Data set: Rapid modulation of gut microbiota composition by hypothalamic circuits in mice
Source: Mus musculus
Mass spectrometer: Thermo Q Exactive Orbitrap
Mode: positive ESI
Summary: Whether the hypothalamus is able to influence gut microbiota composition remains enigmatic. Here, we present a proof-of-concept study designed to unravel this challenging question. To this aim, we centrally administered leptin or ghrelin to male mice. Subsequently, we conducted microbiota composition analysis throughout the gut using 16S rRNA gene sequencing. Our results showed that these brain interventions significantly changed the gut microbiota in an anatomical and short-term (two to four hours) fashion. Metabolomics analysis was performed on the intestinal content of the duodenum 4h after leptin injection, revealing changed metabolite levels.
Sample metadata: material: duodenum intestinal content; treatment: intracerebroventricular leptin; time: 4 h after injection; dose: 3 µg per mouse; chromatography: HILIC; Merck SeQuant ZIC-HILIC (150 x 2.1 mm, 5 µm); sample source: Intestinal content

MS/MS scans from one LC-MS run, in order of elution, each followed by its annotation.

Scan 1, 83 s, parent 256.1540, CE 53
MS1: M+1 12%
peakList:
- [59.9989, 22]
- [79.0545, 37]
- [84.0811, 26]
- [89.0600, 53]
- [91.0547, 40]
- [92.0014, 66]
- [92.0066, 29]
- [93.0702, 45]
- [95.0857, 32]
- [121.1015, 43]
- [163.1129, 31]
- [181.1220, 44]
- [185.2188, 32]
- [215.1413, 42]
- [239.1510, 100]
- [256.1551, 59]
The ion is C13H22NO4+. This ion alone may not settle the call.
Fragment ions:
  m/z 79.0545 C6H7+
  m/z 84.0811 C5H10N+
  m/z 89.0600 C4H9O2+
  m/z 91.0547 C7H7+
  m/z 93.0702 C7H9+
  m/z 95.0857 C7H11+
  m/z 121.1015 C9H13+
  m/z 163.1129 C11H15O+ (C2H7NO3 lost)
  m/z 181.1220 C11H17O2+ (C2H5NO2 lost)
  m/z 239.1510 C13H21NO3+•
  m/z 256.1551 precursor

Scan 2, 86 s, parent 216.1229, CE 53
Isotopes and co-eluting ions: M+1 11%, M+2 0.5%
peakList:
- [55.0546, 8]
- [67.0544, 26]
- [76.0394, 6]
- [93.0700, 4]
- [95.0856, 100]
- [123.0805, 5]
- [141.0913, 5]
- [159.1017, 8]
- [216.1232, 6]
The ion is C10H18NO4+.
Fragment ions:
  m/z 55.0546 C4H7+
  m/z 67.0544 C5H7+
  m/z 76.0394 C2H6NO2+
  m/z 93.0700 C7H9+
  m/z 95.0856 C7H11+
  m/z 123.0805 C8H11O+ (C2H7NO3 lost)
  m/z 141.0913 C8H13O2+ (C2H5NO2 lost)
  m/z 159.1017 C8H15O3+ (C2H3NO lost)
  m/z 216.1232 precursor

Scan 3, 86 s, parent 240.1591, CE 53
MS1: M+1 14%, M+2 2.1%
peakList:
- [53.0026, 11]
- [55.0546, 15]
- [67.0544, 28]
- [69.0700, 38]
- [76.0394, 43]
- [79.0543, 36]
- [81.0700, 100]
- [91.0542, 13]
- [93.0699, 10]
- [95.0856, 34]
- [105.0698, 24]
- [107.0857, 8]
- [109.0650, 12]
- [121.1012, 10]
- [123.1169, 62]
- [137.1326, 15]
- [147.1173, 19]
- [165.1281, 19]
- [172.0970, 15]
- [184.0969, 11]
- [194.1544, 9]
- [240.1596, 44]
C13H22NO3+; most likely C13H21NO3 as [M+H]+. No structure assigned. Likely class: Carboxylic acids and derivatives.
Fragment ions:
  m/z 53.0026 C3HO+
  m/z 55.0546 C4H7+
  m/z 67.0544 C5H7+
  m/z 69.0700 C5H9+
  m/z 76.0394 C2H6NO2+
  m/z 79.0543 C6H7+
  m/z 81.0700 C6H9+
  m/z 91.0542 C7H7+
  m/z 93.0699 C7H9+
  m/z 95.0856 C7H11+
  m/z 105.0698 C8H9+
  m/z 107.0857 C8H11+
  m/z 109.0650 C7H9O+
  m/z 121.1012 C9H13+
  m/z 123.1169 C9H15+
  m/z 137.1326 C10H17+
  m/z 147.1173 C11H15+ (C2H7NO3 lost)
  m/z 165.1281 C11H17O+ (C2H5NO2 lost)
  m/z 172.0970 C8H14NO3+ (C5H8 lost)
  m/z 184.0969 C9H14NO3+ (C4H8 lost)
  m/z 194.1544 C12H20NO+ (CH2O2 lost)
  m/z 240.1596 precursor
Chance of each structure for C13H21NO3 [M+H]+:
  CC(C)=CCCC(C)=CCC(=O)NCC(=O)O (in silico) (10%)
  C=C(C)C(CC=C(C)C)CC(=O)NCC(=O)O (in silico) (4%)
  other (86%)

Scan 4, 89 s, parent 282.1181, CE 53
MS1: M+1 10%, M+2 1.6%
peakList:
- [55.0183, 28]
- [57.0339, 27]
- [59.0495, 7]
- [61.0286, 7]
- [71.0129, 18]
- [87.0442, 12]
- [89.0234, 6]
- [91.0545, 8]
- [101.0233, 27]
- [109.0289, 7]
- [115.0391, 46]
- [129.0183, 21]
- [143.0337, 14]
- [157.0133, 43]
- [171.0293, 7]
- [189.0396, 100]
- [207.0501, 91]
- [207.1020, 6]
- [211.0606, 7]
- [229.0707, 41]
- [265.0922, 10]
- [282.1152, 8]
C10H20NO8+; most likely C10H16O8 as [M+NH4]+. No structure assigned.
Fragment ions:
  m/z 55.0183 C3H3O+
  m/z 57.0339 C3H5O+
  m/z 59.0495 C3H7O+
  m/z 61.0286 C2H5O2+
  m/z 71.0129 C3H3O2+
  m/z 87.0442 C4H7O2+
  m/z 89.0234 C3H5O3+
  m/z 91.0545 C7H7+
  m/z 101.0233 C4H5O3+
  m/z 109.0289 C6H5O2+
  m/z 115.0391 C5H7O3+
  m/z 129.0183 C5H5O4+
  m/z 143.0337 C6H7O4+
  m/z 171.0293 C7H7O5+
  m/z 189.0396 C7H9O6+ (C3H11NO2 lost)
  m/z 207.0501 C7H11O7+ (C3H9NO lost)
  m/z 211.0606 C10H11O5+ (H9NO3 lost)
  m/z 229.0707 C10H13O6+ (2 H2O + NH3 lost)
  m/z 265.0922 C10H17O8+ (NH3 lost)

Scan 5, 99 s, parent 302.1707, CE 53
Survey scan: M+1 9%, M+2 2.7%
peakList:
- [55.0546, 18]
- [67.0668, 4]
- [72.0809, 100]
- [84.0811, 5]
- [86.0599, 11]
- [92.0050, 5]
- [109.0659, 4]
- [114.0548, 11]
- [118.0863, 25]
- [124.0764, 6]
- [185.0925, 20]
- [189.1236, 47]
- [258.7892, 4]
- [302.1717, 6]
C13H24N3O5+; most likely C13H23N3O5 as [M+H]+. No structure assigned.
Fragment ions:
  m/z 55.0546 C4H7+
  m/z 72.0809 C4H10N+
  m/z 84.0811 C5H10N+
  m/z 86.0599 C4H8NO+
  m/z 114.0548 C5H8NO2+
  m/z 118.0863 C5H12NO2+
  m/z 124.0764 C7H10NO+
  m/z 185.0925 C8H13N2O3+
  m/z 189.1236 C8H17N2O3+
  m/z 302.1717 precursor
Chance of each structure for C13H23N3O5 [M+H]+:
  CC(=O)NC(C)C(=O)NC(C)C(=O)NC(C(=O)O)C(C)C (in silico) (14%)
  other (86%)

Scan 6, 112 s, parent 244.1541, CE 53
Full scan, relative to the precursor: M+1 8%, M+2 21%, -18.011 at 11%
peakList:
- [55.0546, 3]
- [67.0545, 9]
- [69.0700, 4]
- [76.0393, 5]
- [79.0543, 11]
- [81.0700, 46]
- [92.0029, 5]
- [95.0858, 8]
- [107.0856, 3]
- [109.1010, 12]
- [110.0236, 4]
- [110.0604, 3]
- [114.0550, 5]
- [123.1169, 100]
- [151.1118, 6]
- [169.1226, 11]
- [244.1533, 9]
The ion is C12H22NO4+. Likely class: Carboxylic acids and derivatives.
Fragment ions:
  m/z 67.0545 C5H7+
  m/z 76.0393 C2H6NO2+
  m/z 79.0543 C6H7+
  m/z 81.0700 C6H9+
  m/z 95.0858 C7H11+
  m/z 109.1010 C8H13+
  m/z 110.0236 C5H4NO2+
  m/z 114.0550 C5H8NO2+
  m/z 123.1169 C9H15+
  m/z 151.1118 C10H15O+ (C2H7NO3 lost)
  m/z 169.1226 C10H17O2+ (C2H5NO2 lost)
  m/z 244.1533 precursor

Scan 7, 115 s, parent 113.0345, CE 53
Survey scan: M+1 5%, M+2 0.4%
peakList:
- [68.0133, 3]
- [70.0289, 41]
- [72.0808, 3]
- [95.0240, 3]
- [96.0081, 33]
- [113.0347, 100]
The ion is C4H5N2O2+. Likely class: Diazines.
Fragment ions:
  m/z 68.0133 C3H2NO+ (CH3NO lost)
  m/z 70.0289 C3H4NO+ (HNCO lost)
  m/z 95.0240 C4H3N2O+ (H2O lost)
  m/z 96.0081 C4H2NO2+ (NH3 lost)
  m/z 113.0347 precursor

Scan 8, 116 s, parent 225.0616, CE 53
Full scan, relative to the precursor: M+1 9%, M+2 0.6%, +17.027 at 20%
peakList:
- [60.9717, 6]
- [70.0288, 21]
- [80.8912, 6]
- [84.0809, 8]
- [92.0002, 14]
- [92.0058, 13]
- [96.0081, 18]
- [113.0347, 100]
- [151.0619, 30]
The ion is C8H9N4O4+.
Fragment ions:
  m/z 70.0288 C3H4NO+
  m/z 92.0002 C4N2O+•
  m/z 96.0081 C4H2NO2+
  m/z 113.0347 C4H5N2O2+
  m/z 151.0619 C6H7N4O+ (C2H2O3 lost)

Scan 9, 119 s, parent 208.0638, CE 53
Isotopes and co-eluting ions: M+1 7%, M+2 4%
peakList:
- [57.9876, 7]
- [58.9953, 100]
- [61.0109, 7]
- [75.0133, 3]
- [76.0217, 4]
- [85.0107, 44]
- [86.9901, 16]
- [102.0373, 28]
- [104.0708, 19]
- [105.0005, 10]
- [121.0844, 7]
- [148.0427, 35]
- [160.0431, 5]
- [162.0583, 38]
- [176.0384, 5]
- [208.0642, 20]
C7H14NO4S+; most likely C7H13NO4S as [M+H]+. No structure assigned. Likely class: Carboxylic acids and derivatives.
Fragment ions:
  m/z 58.9953 C2H3S+
  m/z 61.0109 C2H5S+
  m/z 76.0217 C2H6NS+
  m/z 85.0107 C4H5S+
  m/z 86.9901 C3H3OS+
  m/z 102.0373 C4H8NS+
  m/z 104.0708 C4H10NO2+
  m/z 105.0005 C3H5O2S+
  m/z 148.0427 C5H10NO2S+ (C2H4O2 lost)
  m/z 160.0431 C6H10NO2S+ (CH4O2 lost)
  m/z 162.0583 C6H12NO2S+ (CH2O2 lost)
  m/z 176.0384 C6H10NO3S+ (CH4O lost)
  m/z 208.0642 precursor
Chance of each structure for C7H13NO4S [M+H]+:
  CC(CC(=O)O)NC(CS)C(=O)O (in silico) (21%)
  COC(=O)C(C)NC(CS)C(=O)O (in silico) (3%)
  other (76%)

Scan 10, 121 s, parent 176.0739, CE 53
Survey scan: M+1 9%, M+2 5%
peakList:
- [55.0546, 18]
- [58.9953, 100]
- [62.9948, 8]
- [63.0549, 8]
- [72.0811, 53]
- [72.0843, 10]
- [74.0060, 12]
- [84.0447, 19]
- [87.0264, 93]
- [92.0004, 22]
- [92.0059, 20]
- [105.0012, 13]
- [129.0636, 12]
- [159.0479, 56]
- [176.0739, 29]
C7H14NO2S+; most likely C7H13NO2S as [M+H]+. No structure assigned.
Fragment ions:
  m/z 55.0546 C4H7+
  m/z 58.9953 C2H3S+
  m/z 72.0811 C4H10N+
  m/z 74.0060 C2H4NS+
  m/z 84.0447 C4H6NO+ (C3H8OS lost)
  m/z 87.0264 C4H7S+ (C3H7NO2 lost)
  m/z 105.0012 C3H5O2S+ (C4H9N lost)
  m/z 159.0479 C7H11O2S+ (NH3 lost)
  m/z 176.0739 precursor
Chance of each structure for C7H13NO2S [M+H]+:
  2-propyl-1,3-thiazolidine-4-carboxylic acid, CCCC1NC(C(=O)O)CS1 (14%)
  2-propan-2-yl-1,3-thiazolidine-4-carboxylic acid, CC(C)C1NC(C(=O)O)CS1 (8%)
  other (78%)

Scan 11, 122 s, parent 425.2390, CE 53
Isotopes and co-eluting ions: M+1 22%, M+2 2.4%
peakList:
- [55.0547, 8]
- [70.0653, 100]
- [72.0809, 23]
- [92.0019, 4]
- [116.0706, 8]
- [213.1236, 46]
C20H33N4O6+; most likely C20H32N4O6 as [M+H]+. No structure assigned. Likely class: Polypeptides.
Fragment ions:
  m/z 55.0547 C4H7+
  m/z 70.0653 C4H8N+
  m/z 72.0809 C4H10N+
  m/z 116.0706 C5H10NO2+
  m/z 213.1236 C10H17N2O3+
Chance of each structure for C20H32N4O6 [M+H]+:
  CC(=O)NC(C)C(=O)NC(C(=O)N1CCCC1C(=O)N1CCCC1C(=O)O)C(C)C (in silico) (17%)
  other (83%)

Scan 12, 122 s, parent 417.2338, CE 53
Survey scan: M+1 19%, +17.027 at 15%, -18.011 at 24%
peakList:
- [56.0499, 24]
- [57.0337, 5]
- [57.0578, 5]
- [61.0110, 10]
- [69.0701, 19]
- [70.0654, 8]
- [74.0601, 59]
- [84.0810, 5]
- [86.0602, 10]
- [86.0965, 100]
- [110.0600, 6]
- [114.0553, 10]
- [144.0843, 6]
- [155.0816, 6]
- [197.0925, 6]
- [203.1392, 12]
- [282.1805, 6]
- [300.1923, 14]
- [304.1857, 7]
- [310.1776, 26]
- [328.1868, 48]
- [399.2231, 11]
C18H33N4O7+; most likely C18H32N4O7 as [M+H]+. No structure assigned. Likely class: Carboxylic acids and derivatives.
Fragment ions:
  m/z 56.0499 C3H6N+
  m/z 57.0337 C3H5O+
  m/z 69.0701 C5H9+
  m/z 70.0654 C4H8N+
  m/z 74.0601 C3H8NO+
  m/z 84.0810 C5H10N+
  m/z 86.0602 C4H8NO+
  m/z 86.0965 C5H12N+
  m/z 110.0600 C6H8NO+
  m/z 114.0553 C5H8NO2+
  m/z 155.0816 C7H11N2O2+
  m/z 197.0925 C9H13N2O3+
  m/z 203.1392 C9H19N2O3+
  m/z 300.1923 C14H26N3O4+
  m/z 328.1868 C15H26N3O5+ (C3H7NO2 lost)
  m/z 399.2231 C18H31N4O6+ (H2O lost)
Chance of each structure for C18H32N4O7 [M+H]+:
  CCC(C)C(NC(=O)C(NC(=O)C(C)NC(C)=O)C(C)O)C(=O)NC(C)C(=O)O (in silico) (17%)
  other (83%)

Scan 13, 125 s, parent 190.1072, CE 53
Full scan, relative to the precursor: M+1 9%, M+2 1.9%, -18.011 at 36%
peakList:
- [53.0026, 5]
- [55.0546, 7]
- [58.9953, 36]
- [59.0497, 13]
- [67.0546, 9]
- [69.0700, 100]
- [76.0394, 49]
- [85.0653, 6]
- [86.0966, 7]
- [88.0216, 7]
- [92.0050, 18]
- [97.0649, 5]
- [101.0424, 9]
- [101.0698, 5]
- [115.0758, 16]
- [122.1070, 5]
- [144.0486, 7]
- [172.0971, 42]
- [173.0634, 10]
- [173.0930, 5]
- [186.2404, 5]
The ion is C8H16NO4+. Likely class: Carboxylic acids and derivatives.
Fragment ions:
  m/z 53.0026 C3HO+
  m/z 55.0546 C4H7+
  m/z 59.0497 C3H7O+
  m/z 67.0546 C5H7+
  m/z 69.0700 C5H9+
  m/z 76.0394 C2H6NO2+
  m/z 85.0653 C5H9O+
  m/z 86.0966 C5H12N+
  m/z 97.0649 C6H9O+ (C2H7NO3 lost)
  m/z 115.0758 C6H11O2+ (C2H5NO2 lost)
  m/z 172.0971 C8H14NO3+ (H2O lost)

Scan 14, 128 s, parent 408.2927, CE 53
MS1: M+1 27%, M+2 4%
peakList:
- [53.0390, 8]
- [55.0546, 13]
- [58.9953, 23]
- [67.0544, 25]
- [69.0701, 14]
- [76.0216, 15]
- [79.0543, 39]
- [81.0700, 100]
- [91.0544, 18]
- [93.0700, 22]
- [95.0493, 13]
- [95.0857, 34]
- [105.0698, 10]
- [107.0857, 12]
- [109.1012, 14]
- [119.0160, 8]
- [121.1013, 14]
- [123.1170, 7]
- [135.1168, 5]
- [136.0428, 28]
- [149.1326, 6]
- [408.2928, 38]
C24H42NO2S+; most likely C24H41NO2S as [M+H]+. No structure assigned.
Fragment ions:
  m/z 53.0390 C4H5+
  m/z 55.0546 C4H7+
  m/z 58.9953 C2H3S+
  m/z 67.0544 C5H7+
  m/z 69.0701 C5H9+
  m/z 76.0216 C2H6NS+
  m/z 79.0543 C6H7+
  m/z 81.0700 C6H9+
  m/z 91.0544 C7H7+
  m/z 93.0700 C7H9+
  m/z 95.0493 C6H7O+
  m/z 95.0857 C7H11+
  m/z 105.0698 C8H9+
  m/z 107.0857 C8H11+
  m/z 109.1012 C8H13+
  m/z 119.0160 C4H7O2S+
  m/z 121.1013 C9H13+
  m/z 123.1170 C9H15+
  m/z 135.1168 C10H15+
  m/z 136.0428 C4H10NO2S+
  m/z 149.1326 C11H17+
  m/z 408.2928 precursor
Chance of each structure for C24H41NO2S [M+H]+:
  COC(=O)C(N)CSCC=C(C)CCC=C(C)CCC=C(C)CCC=C(C)C (35%)
  COC(=O)C(CS)NCC=C(C)CCC=C(C)CCC=C(C)CCC=C(C)C (4%)
  COC(=O)C(N)CSC(C=C(C)CCC=C(C)C)CC=C(C)CCC=C(C)C (3%)
  other (58%)

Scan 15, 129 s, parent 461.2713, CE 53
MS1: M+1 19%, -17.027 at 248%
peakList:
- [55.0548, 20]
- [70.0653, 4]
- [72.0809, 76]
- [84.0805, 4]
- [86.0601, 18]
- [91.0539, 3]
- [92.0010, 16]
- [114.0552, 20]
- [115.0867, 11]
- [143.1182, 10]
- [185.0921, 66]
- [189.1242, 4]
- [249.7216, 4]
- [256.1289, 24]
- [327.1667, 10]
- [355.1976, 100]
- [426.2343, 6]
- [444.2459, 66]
C19H37N6O7+; most likely C19H33N5O7 as [M+NH4]+. No structure assigned. Likely class: Carboxylic acids and derivatives.
Fragment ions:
  m/z 55.0548 C4H7+
  m/z 72.0809 C4H10N+
  m/z 86.0601 C4H8NO+
  m/z 92.0010 C4N2O+•
  m/z 114.0552 C5H8NO2+
  m/z 115.0867 C5H11N2O+
  m/z 143.1182 C7H15N2O+
  m/z 185.0921 C8H13N2O3+
  m/z 189.1242 C8H17N2O3+
  m/z 256.1289 C11H18N3O4+
  m/z 327.1667 C14H23N4O5+
  m/z 355.1976 C16H27N4O5+
  m/z 426.2343 C19H32N5O6+ (H2O + NH3 lost)
  m/z 444.2459 C19H34N5O7+ (NH3 lost)
Chance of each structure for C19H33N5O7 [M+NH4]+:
  CC(=O)NC(C)C(=O)NC(C)C(=O)NC(C)C(=O)NC(C(=O)NC(C)C(=O)O)C(C)C (in silico) (15%)
  other (85%)

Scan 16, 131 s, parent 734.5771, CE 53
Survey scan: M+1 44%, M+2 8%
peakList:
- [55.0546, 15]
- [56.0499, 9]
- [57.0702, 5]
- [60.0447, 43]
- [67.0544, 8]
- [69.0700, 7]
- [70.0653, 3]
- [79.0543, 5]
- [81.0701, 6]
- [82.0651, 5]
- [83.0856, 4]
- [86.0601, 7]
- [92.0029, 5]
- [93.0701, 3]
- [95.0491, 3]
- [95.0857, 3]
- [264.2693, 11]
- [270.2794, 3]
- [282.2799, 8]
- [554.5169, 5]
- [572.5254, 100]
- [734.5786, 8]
The ion is C40H80NO10+.
Fragment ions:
  m/z 55.0546 C4H7+
  m/z 56.0499 C3H6N+
  m/z 57.0702 C4H9+
  m/z 60.0447 C2H6NO+
  m/z 67.0544 C5H7+
  m/z 69.0700 C5H9+
  m/z 79.0543 C6H7+
  m/z 81.0701 C6H9+
  m/z 82.0651 C5H8N+
  m/z 86.0601 C4H8NO+
  m/z 264.2693 C18H34N+
  m/z 282.2799 C18H36NO+
  m/z 572.5254 C34H70NO5+
  m/z 734.5786 precursor

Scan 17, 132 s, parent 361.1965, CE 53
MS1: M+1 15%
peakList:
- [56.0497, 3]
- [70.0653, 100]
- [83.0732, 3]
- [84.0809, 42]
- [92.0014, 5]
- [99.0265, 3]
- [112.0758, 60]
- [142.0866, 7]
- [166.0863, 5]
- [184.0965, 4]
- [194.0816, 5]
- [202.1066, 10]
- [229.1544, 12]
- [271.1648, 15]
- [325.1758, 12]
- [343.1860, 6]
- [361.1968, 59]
C16H29N2O7+ fits the precursor and fragments; [M+H]+ of C16H28N2O7. Structure not assigned.
Fragment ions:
  m/z 70.0653 C4H8N+
  m/z 84.0809 C5H10N+
  m/z 112.0758 C6H10NO+
  m/z 142.0866 C7H12NO2+
  m/z 166.0863 C9H12NO2+
  m/z 184.0965 C9H14NO3+
  m/z 194.0816 C10H12NO3+
  m/z 202.1066 C9H16NO4+
  m/z 229.1544 C11H21N2O3+
  m/z 271.1648 C13H23N2O4+ (C3H6O3 lost)
  m/z 325.1758 C16H25N2O5+ (2 H2O lost)
  m/z 343.1860 C16H27N2O6+ (H2O lost)
  m/z 361.1968 precursor

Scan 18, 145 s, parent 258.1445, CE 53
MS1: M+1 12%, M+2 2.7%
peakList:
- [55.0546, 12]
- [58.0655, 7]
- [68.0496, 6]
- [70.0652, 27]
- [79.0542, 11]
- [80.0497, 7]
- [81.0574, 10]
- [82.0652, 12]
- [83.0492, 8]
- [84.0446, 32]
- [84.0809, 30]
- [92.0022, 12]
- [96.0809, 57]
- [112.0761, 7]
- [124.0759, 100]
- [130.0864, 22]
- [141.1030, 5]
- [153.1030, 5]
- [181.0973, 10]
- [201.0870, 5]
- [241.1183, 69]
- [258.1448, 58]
Ion formula probably C11H20N3O4+. Likely class: Carboxylic acids and derivatives.
Fragment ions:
  m/z 55.0546 C4H7+
  m/z 58.0655 C3H8N+
  m/z 68.0496 C4H6N+
  m/z 70.0652 C4H8N+
  m/z 79.0542 C6H7+
  m/z 80.0497 C5H6N+
  m/z 82.0652 C5H8N+
  m/z 83.0492 C5H7O+
  m/z 84.0446 C4H6NO+
  m/z 84.0809 C5H10N+
  m/z 96.0809 C6H10N+
  m/z 112.0761 C6H10NO+
  m/z 124.0759 C7H10NO+
  m/z 130.0864 C6H12NO2+
  m/z 141.1030 C7H13N2O+
  m/z 153.1030 C8H13N2O+
  m/z 181.0973 C9H13N2O2+ (C2H7NO2 lost)
  m/z 201.0870 C8H13N2O4+ (C3H7N lost)
  m/z 241.1183 C11H17N2O4+ (NH3 lost)
  m/z 258.1448 precursor

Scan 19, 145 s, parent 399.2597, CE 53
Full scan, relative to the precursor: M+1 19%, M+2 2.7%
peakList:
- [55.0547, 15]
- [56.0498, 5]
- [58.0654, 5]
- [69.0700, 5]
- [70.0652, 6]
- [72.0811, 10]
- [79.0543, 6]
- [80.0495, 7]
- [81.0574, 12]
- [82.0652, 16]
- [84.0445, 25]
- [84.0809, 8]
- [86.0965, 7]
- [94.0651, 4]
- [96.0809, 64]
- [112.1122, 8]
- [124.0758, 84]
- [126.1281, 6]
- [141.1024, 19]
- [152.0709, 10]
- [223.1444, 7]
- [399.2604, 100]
Level 4: C19H34N4O5 | [M+H]+.
Fragment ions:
  m/z 55.0547 C4H7+
  m/z 56.0498 C3H6N+
  m/z 58.0654 C3H8N+
  m/z 69.0700 C5H9+
  m/z 70.0652 C4H8N+
  m/z 72.0811 C4H10N+
  m/z 79.0543 C6H7+
  m/z 80.0495 C5H6N+
  m/z 82.0652 C5H8N+
  m/z 84.0445 C4H6NO+
  m/z 84.0809 C5H10N+
  m/z 86.0965 C5H12N+
  m/z 94.0651 C6H8N+
  m/z 96.0809 C6H10N+
  m/z 112.1122 C7H14N+
  m/z 124.0758 C7H10NO+
  m/z 126.1281 C8H16N+
  m/z 141.1024 C7H13N2O+
  m/z 152.0709 C8H10NO2+
  m/z 223.1444 C12H19N2O2+
  m/z 399.2604 precursor

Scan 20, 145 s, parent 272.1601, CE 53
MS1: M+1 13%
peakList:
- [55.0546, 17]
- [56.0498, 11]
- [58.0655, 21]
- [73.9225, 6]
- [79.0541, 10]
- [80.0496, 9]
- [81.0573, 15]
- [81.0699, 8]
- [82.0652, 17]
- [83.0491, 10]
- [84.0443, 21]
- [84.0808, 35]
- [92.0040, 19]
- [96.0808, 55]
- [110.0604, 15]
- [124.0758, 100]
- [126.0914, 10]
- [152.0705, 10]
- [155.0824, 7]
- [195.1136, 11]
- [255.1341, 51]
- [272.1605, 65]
Ion formula probably C12H22N3O4+.
Fragment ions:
  m/z 55.0546 C4H7+
  m/z 56.0498 C3H6N+
  m/z 58.0655 C3H8N+
  m/z 79.0541 C6H7+
  m/z 80.0496 C5H6N+
  m/z 81.0699 C6H9+
  m/z 82.0652 C5H8N+
  m/z 83.0491 C5H7O+
  m/z 84.0443 C4H6NO+
  m/z 84.0808 C5H10N+
  m/z 96.0808 C6H10N+
  m/z 110.0604 C6H8NO+
  m/z 124.0758 C7H10NO+
  m/z 126.0914 C7H12NO+
  m/z 152.0705 C8H10NO2+
  m/z 155.0824 C7H11N2O2+
  m/z 195.1136 C10H15N2O2+ (C2H7NO2 lost)
  m/z 255.1341 C12H19N2O4+ (NH3 lost)
  m/z 272.1605 precursor

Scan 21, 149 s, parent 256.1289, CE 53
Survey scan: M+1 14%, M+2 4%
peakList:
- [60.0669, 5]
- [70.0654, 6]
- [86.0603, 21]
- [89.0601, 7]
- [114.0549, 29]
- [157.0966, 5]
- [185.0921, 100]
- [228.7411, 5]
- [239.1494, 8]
Ion formula probably C11H18N3O4+. Possibly formed in the source.
Fragment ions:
  m/z 70.0654 C4H8N+
  m/z 86.0603 C4H8NO+
  m/z 89.0601 C4H9O2+
  m/z 114.0549 C5H8NO2+
  m/z 157.0966 C7H13N2O2+ (C4H5NO2 lost)
  m/z 185.0921 C8H13N2O3+ (C3H5NO lost)

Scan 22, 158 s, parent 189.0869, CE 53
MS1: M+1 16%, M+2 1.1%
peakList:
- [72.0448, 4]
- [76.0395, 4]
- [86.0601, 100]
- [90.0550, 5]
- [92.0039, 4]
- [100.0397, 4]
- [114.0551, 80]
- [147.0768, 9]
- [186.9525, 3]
C7H13N2O4+; most likely C7H12N2O4 as [M+H]+. No structure assigned. Likely class: Carboxylic acids and derivatives.
Fragment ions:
  m/z 76.0395 C2H6NO2+
  m/z 86.0601 C4H8NO+
  m/z 90.0550 C3H8NO2+ (C4H5NO2 lost)
  m/z 100.0397 C4H6NO2+ (C3H7NO2 lost)
  m/z 114.0551 C5H8NO2+ (C2H5NO2 lost)
  m/z 147.0768 C5H11N2O3+ (C2H2O lost)
Chance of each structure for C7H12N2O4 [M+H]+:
  2-[[(2R)-2-acetamidopropanoyl]amino]acetic acid, CC(=O)NC(C)C(=O)NCC(=O)O (16%)
  other (84%)

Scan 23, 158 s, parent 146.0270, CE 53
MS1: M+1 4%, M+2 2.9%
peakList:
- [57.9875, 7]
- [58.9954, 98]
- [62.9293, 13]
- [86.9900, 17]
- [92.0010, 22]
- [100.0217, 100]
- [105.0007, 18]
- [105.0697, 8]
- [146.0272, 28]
The ion is C5H8NO2S+. Likely class: Carboxylic acids and derivatives.
Fragment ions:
  m/z 58.9954 C2H3S+ (C3H5NO2 lost)
  m/z 86.9900 C3H3OS+ (C2H5NO lost)
  m/z 100.0217 C4H6NS+ (CH2O2 lost)
  m/z 105.0007 C3H5O2S+ (C2H3N lost)
  m/z 146.0272 precursor

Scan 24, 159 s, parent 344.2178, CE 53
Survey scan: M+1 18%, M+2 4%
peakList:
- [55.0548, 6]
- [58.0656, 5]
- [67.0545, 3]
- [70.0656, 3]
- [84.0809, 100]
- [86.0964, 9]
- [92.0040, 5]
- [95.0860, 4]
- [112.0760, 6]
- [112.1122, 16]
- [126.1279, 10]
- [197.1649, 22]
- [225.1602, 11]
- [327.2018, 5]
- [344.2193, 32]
Level 4: C16H29N3O5 | [M+H]+.
Fragment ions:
  m/z 55.0548 C4H7+
  m/z 58.0656 C3H8N+
  m/z 84.0809 C5H10N+
  m/z 86.0964 C5H12N+
  m/z 112.0760 C6H10NO+
  m/z 112.1122 C7H14N+
  m/z 126.1279 C8H16N+
  m/z 197.1649 C11H21N2O+
  m/z 225.1602 C12H21N2O2+
  m/z 344.2193 precursor

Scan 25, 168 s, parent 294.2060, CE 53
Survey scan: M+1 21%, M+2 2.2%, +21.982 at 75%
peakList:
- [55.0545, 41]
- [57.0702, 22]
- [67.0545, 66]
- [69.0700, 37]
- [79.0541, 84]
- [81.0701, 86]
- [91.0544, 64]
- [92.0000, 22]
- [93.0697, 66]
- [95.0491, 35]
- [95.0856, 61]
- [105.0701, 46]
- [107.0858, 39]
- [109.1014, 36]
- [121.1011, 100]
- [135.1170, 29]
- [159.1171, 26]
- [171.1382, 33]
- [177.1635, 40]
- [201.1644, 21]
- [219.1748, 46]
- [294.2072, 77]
The ion is C17H28NO3+.
Fragment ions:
  m/z 55.0545 C4H7+
  m/z 57.0702 C4H9+
  m/z 67.0545 C5H7+
  m/z 69.0700 C5H9+
  m/z 79.0541 C6H7+
  m/z 81.0701 C6H9+
  m/z 91.0544 C7H7+
  m/z 93.0697 C7H9+
  m/z 95.0491 C6H7O+
  m/z 95.0856 C7H11+
  m/z 105.0701 C8H9+
  m/z 107.0858 C8H11+
  m/z 109.1014 C8H13+
  m/z 121.1011 C9H13+
  m/z 135.1170 C10H15+
  m/z 159.1171 C12H15+
  m/z 171.1382 C10H19O2+
  m/z 177.1635 C13H21+
  m/z 201.1644 C15H21+ (C2H7NO3 lost)
  m/z 219.1748 C15H23O+ (C2H5NO2 lost)
  m/z 294.2072 precursor
